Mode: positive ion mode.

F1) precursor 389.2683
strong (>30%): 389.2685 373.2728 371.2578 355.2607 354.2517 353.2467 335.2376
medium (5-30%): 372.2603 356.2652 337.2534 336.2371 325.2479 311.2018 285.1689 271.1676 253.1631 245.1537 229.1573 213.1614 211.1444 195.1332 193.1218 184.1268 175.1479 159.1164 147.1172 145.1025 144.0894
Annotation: Composition C24H37O4+; not identified further. Likely class: Steroids and steroid derivatives. (p = 1.00). It comes off at 2.9 min.
Peak formulas, by exact mass: 147.1172 = C11H15+; 159.1164 = C12H15+; 175.1479 = C13H19+; 193.1218 = C12H17O2+ loss of C12H20O2; 213.1614 = C16H21+ loss of C8H16O4; 229.1573 = C16H21O+ loss of C8H16O3; 245.1537 = C16H21O2+ loss of C8H16O2; 271.1676 = C18H23O2+ loss of C6H14O2; 311.2018 = C21H27O2+ loss of C3H10O2; 335.2376 = C24H31O+ loss of 3 H2O; 353.2467 = C24H33O2+ loss of 2 H2O; 371.2578 = C24H35O3+ loss of H2O; 389.2685 = precursor

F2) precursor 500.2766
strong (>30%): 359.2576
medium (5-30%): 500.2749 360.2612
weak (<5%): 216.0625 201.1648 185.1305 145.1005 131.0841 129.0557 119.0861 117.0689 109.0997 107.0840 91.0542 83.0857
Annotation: Lipid: LPE 20:5 (C25H42NO7P, [M+H]+). It comes off at 3.7 min.
Peak formulas, by exact mass: 359.2576 = C23H35O3+ loss of C2H8NO4P; 500.2749 = precursor

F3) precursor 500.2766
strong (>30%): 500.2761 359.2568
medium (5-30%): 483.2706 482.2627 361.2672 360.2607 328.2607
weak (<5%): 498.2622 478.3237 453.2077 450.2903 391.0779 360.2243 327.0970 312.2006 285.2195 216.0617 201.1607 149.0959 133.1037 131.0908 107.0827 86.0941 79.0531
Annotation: [M+H]+ of LPE 20:5, C25H42NO7P (rule-based lipid annotation). It comes off at 3.8 min.
Peak formulas, by exact mass: 79.0531 = C6H7+; 285.2195 = C20H29O+; 328.2607 = C22H34NO+ loss of C3H9O6P; 359.2568 = C23H35O3+ loss of C2H8NO4P; 482.2627 = C25H41NO6P+ loss of H2O; 500.2761 = precursor

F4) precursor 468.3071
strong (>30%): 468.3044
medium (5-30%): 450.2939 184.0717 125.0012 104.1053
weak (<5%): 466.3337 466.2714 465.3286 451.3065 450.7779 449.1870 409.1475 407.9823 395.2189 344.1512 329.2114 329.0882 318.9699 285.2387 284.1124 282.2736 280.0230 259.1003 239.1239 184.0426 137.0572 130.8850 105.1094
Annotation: Fragments are those of a lysophosphatidylcholine. Mass fits LPC 14:0, C22H46NO7P, as [M+H]+. It comes off at 3.7 min.
Peak formulas, by exact mass: 104.1053 = C5H14NO+; 184.0717 = C5H15NO4P+; 285.2387 = C17H33O3+ loss of C5H14NO4P; 395.2189 = C18H36O7P+ loss of C4H11N; 450.2939 = C22H45NO6P+ loss of H2O; 468.3044 = precursor

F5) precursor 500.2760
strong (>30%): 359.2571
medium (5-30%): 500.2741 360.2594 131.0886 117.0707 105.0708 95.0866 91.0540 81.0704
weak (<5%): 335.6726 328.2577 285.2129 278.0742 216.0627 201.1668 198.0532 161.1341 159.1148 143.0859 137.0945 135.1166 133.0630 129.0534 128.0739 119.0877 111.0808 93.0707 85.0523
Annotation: Fragments are those of a lysophosphatidylethanolamine. Mass fits LPE 20:5, C25H42NO7P, as [M+H]+. It comes off at 3.7 min.
Peak formulas, by exact mass: 81.0704 = C6H9+; 91.0540 = C7H7+; 95.0866 = C7H11+; 105.0708 = C8H9+; 117.0707 = C9H9+; 137.0945 = C9H13O+; 159.1148 = C12H15+; 359.2571 = C23H35O3+ loss of C2H8NO4P; 500.2741 = precursor

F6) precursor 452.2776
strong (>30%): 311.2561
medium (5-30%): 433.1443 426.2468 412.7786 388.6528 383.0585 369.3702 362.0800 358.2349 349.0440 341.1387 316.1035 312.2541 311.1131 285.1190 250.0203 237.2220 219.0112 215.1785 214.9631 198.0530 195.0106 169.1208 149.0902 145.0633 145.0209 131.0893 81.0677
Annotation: lysophosphatidylethanolamine; LPE 16:1; C21H42NO7P; [M+H]+. It comes off at 3.7 min.
Peak formulas, by exact mass: 145.0633 = C10H9O+; 169.1208 = C10H17O2+; 215.1785 = C16H23+; 237.2220 = C16H29O+; 311.2561 = C19H35O3+ loss of C2H8NO4P; 312.2541 = C18H34NO3+ loss of C3H9O4P; 358.2349 = C15H37NO6P+ loss of C6H6O

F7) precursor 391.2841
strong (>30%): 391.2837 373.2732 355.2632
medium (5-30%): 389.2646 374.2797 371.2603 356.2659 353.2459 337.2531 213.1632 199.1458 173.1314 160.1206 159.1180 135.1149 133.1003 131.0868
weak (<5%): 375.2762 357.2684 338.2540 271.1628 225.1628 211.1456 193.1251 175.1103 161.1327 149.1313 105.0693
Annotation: Composition C24H39O4+; not identified further. Likely class: Steroids and steroid derivatives. (p = 1.00). It comes off at 3.0 min.
Peak formulas, by exact mass: 133.1003 = C10H13+; 135.1149 = C10H15+; 149.1313 = C11H17+; 173.1314 = C13H17+; 175.1103 = C12H15O+; 199.1458 = C15H19+ loss of C9H20O4; 211.1456 = C16H19+ loss of C8H20O4; 213.1632 = C16H21+ loss of C8H18O4; 337.2531 = C24H33O+ loss of 3 H2O; 355.2632 = C24H35O2+ loss of 2 H2O; 373.2732 = C24H37O3+ loss of H2O; 391.2837 = precursor

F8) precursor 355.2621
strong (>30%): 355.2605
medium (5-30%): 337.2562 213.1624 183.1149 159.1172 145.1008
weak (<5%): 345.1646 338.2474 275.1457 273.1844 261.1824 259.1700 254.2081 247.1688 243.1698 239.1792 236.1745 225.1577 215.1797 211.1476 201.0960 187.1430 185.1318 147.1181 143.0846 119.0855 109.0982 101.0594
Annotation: Composition C24H35O2+; not identified further. Possibly formed in the source. (p = 0.97). It comes off at 3.1 min.
Peak formulas, by exact mass: 101.0594 = C5H9O2+; 119.0855 = C9H11+; 143.0846 = C11H11+; 145.1008 = C11H13+; 159.1172 = C12H15+ loss of C12H20O2; 183.1149 = C14H15+ loss of C10H20O2; 185.1318 = C14H17+ loss of C10H18O2; 211.1476 = C16H19+ loss of C8H16O2; 213.1624 = C16H21+ loss of C8H14O2; 215.1797 = C16H23+ loss of C8H12O2; 239.1792 = C18H23+ loss of C6H12O2; 247.1688 = C16H23O2+ loss of C8H12; 259.1700 = C17H23O2+ loss of C7H12; 261.1824 = C17H25O2+ loss of C7H10; 273.1844 = C18H25O2+ loss of C6H10; 355.2605 = precursor

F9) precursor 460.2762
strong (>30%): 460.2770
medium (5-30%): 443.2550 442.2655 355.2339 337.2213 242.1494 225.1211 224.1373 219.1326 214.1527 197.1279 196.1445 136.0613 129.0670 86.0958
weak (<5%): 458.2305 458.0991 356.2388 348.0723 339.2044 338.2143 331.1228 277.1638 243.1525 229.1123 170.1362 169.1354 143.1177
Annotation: Ion C20H38N5O7+, likely [M+H]+ of C20H37N5O7; structure open. (p = 0.95). It comes off at 2.0 min.
Peak formulas, by exact mass: 86.0958 = C5H12N+; 143.1177 = C7H15N2O+; 196.1445 = C10H18N3O+; 197.1279 = C10H17N2O2+; 214.1527 = C10H20N3O2+; 219.1326 = C9H19N2O4+; 224.1373 = C11H18N3O2+; 229.1123 = C5H17N4O6+; 242.1494 = C11H20N3O3+; 277.1638 = C13H25O6+ loss of C7H13N5O; 331.1228 = C12H19N4O7+ loss of C8H19N; 355.2339 = C17H31N4O4+ loss of C3H7NO3; 442.2655 = C20H36N5O6+ loss of H2O; 460.2770 = precursor

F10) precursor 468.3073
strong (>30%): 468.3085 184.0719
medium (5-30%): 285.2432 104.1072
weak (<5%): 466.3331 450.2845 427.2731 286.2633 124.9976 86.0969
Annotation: Lipid: LPC 14:0 (C22H46NO7P, [M+H]+). It comes off at 3.7 min.
Peak formulas, by exact mass: 104.1072 = C5H14NO+; 184.0719 = C5H15NO4P+; 285.2432 = C17H33O3+ loss of C5H14NO4P; 468.3085 = precursor

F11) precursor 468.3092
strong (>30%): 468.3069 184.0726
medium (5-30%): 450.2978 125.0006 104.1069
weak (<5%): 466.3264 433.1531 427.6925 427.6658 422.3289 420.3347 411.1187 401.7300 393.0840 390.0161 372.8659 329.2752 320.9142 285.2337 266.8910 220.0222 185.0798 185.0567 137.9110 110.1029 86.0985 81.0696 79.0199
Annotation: Lipid: LPC 14:0 (C22H46NO7P, [M+H]+). It comes off at 3.7 min.
Peak formulas, by exact mass: 81.0696 = C6H9+; 104.1069 = C5H14NO+; 125.0006 = C2H6O4P+; 184.0726 = C5H15NO4P+; 450.2978 = C22H45NO6P+ loss of H2O; 468.3069 = precursor

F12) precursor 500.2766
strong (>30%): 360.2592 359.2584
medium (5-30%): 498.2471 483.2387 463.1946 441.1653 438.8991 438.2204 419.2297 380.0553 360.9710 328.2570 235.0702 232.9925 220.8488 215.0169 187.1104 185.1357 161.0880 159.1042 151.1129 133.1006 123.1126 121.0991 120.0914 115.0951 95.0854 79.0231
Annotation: Level 3: LPE 20:5 | C25H42NO7P | [M+H]+. It comes off at 3.7 min.
Peak formulas, by exact mass: 95.0854 = C7H11+; 133.1006 = C10H13+; 187.1104 = C13H15O+; 235.0702 = C9H16O5P+; 359.2584 = C23H35O3+ loss of C2H8NO4P

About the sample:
Organism: Mus musculus
Mass spectrometer: maXis
Project: CalTech murine model autism study
